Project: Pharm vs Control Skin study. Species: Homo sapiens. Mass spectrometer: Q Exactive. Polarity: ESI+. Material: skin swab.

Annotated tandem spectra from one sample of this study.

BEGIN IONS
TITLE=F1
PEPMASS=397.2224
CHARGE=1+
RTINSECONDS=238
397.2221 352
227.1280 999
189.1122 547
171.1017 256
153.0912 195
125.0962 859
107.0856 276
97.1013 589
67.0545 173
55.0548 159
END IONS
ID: Composition C21H33O7+; not identified further. Another ion of the same compound would help confirm this.

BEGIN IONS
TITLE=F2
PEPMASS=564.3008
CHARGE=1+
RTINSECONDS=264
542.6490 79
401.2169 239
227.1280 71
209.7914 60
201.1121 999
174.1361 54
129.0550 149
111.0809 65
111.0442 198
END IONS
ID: Peaks explained: 401.2169 C20H33O8+, 201.1121 C10H17O4+, 129.0550 C6H9O3+, 111.0442 C6H7O2+. Likely formula C26H42O12 ([M+NH4]+, ion C26H46NO12+).

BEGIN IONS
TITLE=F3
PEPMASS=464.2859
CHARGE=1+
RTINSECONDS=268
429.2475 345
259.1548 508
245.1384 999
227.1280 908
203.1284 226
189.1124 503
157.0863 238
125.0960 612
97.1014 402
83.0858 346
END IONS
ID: Likely formula C22H38O9 ([M+NH4]+, ion C22H42NO9+).
Possible structures for C22H38O9 [M+NH4]+ (probability): COC(=O)CCCCCCCC(=O)OCC(O)COC(=O)CCCCCCCC(=O)O (in silico), p=0.05; COC(=O)CCCCCCCC(=O)OC(CO)COC(=O)CCCCCCCC(=O)O (in silico), p=0.04; COC(=O)CCCCCCCC(=O)OCC(CO)OC(=O)CCCCCCCC(=O)O (in silico), p=0.04; other, p=0.87

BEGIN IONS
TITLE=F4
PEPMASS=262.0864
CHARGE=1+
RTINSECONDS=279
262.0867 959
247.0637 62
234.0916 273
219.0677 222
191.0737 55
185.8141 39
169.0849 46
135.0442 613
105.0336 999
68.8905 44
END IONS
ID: Fragment formulas: 234.0916 C16H12NO+, 135.0442 C8H7O2+, 105.0336 C7H5O+. Composition C17H12NO2+; not identified further.

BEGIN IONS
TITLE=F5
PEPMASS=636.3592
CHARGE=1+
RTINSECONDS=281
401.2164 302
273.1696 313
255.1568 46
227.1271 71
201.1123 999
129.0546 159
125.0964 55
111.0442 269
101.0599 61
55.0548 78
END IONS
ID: Main product ions: 401.2164 C20H33O8+, 273.1696 C14H25O5+, 201.1123 C10H17O4+. Likely formula C30H50O13 ([M+NH4]+, ion C30H54NO13+).

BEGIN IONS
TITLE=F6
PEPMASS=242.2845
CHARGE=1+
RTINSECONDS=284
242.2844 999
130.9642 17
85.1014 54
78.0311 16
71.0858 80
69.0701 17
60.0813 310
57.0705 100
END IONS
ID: Composition C16H36N+; not identified further.
Possible structures for C16H36N [M]+ (probability): trimethyl(tridecyl)azanium, CCCCCCCCCCCCC[N+](C)(C)C, p=0.48; other, p=0.52

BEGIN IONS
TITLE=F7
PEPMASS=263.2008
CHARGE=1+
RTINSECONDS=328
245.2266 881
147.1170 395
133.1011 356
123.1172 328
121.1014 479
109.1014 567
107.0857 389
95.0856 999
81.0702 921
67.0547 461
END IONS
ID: Composition C17H27O2+; not identified further.

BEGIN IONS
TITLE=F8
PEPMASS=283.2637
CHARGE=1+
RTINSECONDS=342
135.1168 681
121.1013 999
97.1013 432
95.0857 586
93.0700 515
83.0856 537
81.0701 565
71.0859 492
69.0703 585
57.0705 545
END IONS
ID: Peaks explained: 135.1168 C10H15+, 121.1013 C9H13+, 95.0857 C7H11+, 81.0701 C6H9+, 69.0703 C5H9+, 57.0705 C4H9+. Likely formula C18H34O2 ([M+H]+, ion C18H35O2+).

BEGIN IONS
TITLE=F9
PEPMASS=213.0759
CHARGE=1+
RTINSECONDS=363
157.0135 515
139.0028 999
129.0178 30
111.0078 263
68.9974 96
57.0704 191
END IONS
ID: Main product ions: 157.0135 C6H5O5+, 111.0078 C5H3O3+, 57.0704 C4H9+. Likely formula C10H12O5 ([M+H]+, ion C10H13O5+).
Possible structures for C10H12O5 [M+H]+ (probability): butyl 2-(2,5-dioxofuran-3-yl)acetate, CCCCOC(=O)CC1=CC(=O)OC1=O, p=0.08; 5-butoxycarbonylfuran-2-carboxylic acid, CCCCOC(=O)c1ccc(C(=O)O)o1, p=0.04; CC(C)COC(=O)C=C1C=C(O)C(=O)O1, p=0.04; other, p=0.84

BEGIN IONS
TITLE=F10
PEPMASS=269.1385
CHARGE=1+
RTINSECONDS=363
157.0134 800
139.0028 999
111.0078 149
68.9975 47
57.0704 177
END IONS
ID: Main product ions: 157.0134 C6H5O5+, 111.0078 C5H3O3+, 68.9975 C3HO2+, 57.0704 C4H9+. Likely formula C14H20O5 ([M+H]+, ion C14H21O5+). Class: Furans.

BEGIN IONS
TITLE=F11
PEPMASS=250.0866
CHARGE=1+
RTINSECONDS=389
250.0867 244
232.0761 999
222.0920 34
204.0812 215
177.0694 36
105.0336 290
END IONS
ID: Main product ions: 232.0761 C16H10NO+, 105.0336 C7H5O+. Composition C16H12NO2+; not identified further.

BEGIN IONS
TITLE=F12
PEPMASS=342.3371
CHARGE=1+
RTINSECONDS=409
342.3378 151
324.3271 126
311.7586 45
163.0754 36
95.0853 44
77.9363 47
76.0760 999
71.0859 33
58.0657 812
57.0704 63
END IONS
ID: Assigned ions: 324.3271 C21H42NO+, 95.0853 C7H11+, 76.0760 C3H10NO+, 71.0859 C5H11+, 58.0657 C3H8N+, 57.0704 C4H9+. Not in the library, but it fragments like Lauric isopropanolamide (CCCCCCCCCCCC(=O)NCC(C)O) offset by +84.0939 = +C6H12. 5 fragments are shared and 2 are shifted. That gives C21H43NO2 ([M+H]+). Probably C6H12 more (longer chain); the site is not known.
